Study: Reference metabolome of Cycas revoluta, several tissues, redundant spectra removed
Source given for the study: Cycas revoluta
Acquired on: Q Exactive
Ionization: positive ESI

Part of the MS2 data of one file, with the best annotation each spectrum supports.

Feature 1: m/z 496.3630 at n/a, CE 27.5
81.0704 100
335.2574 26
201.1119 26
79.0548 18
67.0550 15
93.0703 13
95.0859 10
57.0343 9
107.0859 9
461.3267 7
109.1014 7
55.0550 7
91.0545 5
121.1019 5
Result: Likely formula C28H46O6 ([M+NH4]+, ion C28H50NO6+). Likely class: Glycerolipids.
Peak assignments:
55.0550 = C4H7+
57.0343 = C3H5O+
67.0550 = C5H7+
79.0548 = C6H7+
81.0704 = C6H9+
91.0545 = C7H7+
93.0703 = C7H9+
95.0859 = C7H11+
107.0859 = C8H11+
109.1014 = C8H13+
121.1019 = C9H13+
201.1119 = C10H17O4+
335.2574 = C21H35O3+
461.3267 = C28H45O5+

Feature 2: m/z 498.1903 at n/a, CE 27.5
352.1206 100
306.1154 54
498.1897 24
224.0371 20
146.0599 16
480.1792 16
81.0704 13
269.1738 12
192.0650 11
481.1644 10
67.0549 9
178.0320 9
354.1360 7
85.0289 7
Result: Likely formula C22H31N3O8S ([M+H]+, ion C22H32N3O8S+). Likely class: Carboxylic acids and derivatives.
Peak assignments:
67.0549 = C5H7+
81.0704 = C6H9+
85.0289 = C4H5O2+
146.0599 = C9H8NO+
178.0320 = C9H8NOS+
192.0650 = C10H10NO3+
306.1154 = C16H20NO3S+
352.1206 = C17H22NO5S+
354.1360 = C17H24NO5S+
480.1792 = C22H30N3O7S+
481.1644 = C22H29N2O8S+
498.1897 = C22H32N3O8S+ (precursor)

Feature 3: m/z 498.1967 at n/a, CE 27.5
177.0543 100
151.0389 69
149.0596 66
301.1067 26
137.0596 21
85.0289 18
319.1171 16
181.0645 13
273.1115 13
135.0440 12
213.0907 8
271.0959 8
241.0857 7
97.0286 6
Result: Likely formula C23H28O11 ([M+NH4]+, ion C23H32NO11+).
Peak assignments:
85.0289 = C4H5O2+
97.0286 = C5H5O2+
135.0440 = C8H7O2+
137.0596 = C8H9O2+
149.0596 = C9H9O2+
151.0389 = C8H7O3+
177.0543 = C10H9O3+
181.0645 = C13H9O+
213.0907 = C14H13O2+
241.0857 = C15H13O3+
271.0959 = C16H15O4+
273.1115 = C16H17O4+
301.1067 = C17H17O5+
319.1171 = C17H19O6+

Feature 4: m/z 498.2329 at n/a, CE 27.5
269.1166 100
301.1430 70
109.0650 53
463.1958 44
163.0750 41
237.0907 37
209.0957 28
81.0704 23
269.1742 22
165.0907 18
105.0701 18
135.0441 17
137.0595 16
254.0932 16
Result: Likely formula C24H32O10 ([M+NH4]+, ion C24H36NO10+).
Peak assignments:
81.0704 = C6H9+
105.0701 = C8H9+
109.0650 = C7H9O+
135.0441 = C8H7O2+
137.0595 = C8H9O2+
163.0750 = C10H11O2+
165.0907 = C10H13O2+
209.0957 = C15H13O+
237.0907 = C16H13O2+
254.0932 = C16H14O3+•
269.1166 = C17H17O3+
269.1742 = C15H25O4+
301.1430 = C18H21O4+
463.1958 = C24H31O9+

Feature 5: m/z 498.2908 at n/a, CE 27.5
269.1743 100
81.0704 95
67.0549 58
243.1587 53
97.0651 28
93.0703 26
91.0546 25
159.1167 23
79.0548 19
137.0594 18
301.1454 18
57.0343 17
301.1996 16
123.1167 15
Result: Likely formula C22H40O11 ([M+NH4]+, ion C22H44NO11+).
Peak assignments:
57.0343 = C3H5O+
67.0549 = C5H7+
79.0548 = C6H7+
81.0704 = C6H9+
91.0546 = C7H7+
93.0703 = C7H9+
97.0651 = C6H9O+
123.1167 = C9H15+
137.0594 = C8H9O2+
159.1167 = C12H15+
243.1587 = C13H23O4+
269.1743 = C15H25O4+

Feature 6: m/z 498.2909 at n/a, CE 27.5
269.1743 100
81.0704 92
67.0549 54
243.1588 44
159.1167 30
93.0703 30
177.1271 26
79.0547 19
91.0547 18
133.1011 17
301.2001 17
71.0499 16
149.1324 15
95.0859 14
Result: Likely formula C22H40O11 ([M+NH4]+, ion C22H44NO11+).
Peak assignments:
67.0549 = C5H7+
71.0499 = C4H7O+
79.0547 = C6H7+
81.0704 = C6H9+
91.0547 = C7H7+
93.0703 = C7H9+
95.0859 = C7H11+
133.1011 = C10H13+
149.1324 = C11H17+
159.1167 = C12H15+
177.1271 = C12H17O+
243.1588 = C13H23O4+
269.1743 = C15H25O4+
301.2001 = C16H29O5+

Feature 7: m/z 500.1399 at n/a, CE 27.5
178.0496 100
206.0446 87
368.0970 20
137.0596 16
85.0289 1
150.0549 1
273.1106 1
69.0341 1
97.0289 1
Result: Ion formula C21H26NO13+; adduct and structure open.
Peak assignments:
137.0596 = C8H9O2+
178.0496 = C9H8NO3+
206.0446 = C10H8NO4+
368.0970 = C16H18NO9+

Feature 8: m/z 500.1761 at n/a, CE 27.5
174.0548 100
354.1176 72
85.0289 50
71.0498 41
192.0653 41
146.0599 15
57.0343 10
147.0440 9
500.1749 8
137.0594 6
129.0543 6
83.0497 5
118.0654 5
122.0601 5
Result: Likely formula C22H29NO12 ([M+H]+, ion C22H30NO12+).
Peak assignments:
57.0343 = C3H5O+
71.0498 = C4H7O+
83.0497 = C5H7O+
85.0289 = C4H5O2+
118.0654 = C8H8N+
122.0601 = C7H8NO+
129.0543 = C6H9O3+
137.0594 = C8H9O2+
146.0599 = C9H8NO+
147.0440 = C9H7O2+
174.0548 = C10H8NO2+
192.0653 = C10H10NO3+
354.1176 = C16H20NO8+
500.1749 = C22H30NO12+ (precursor)
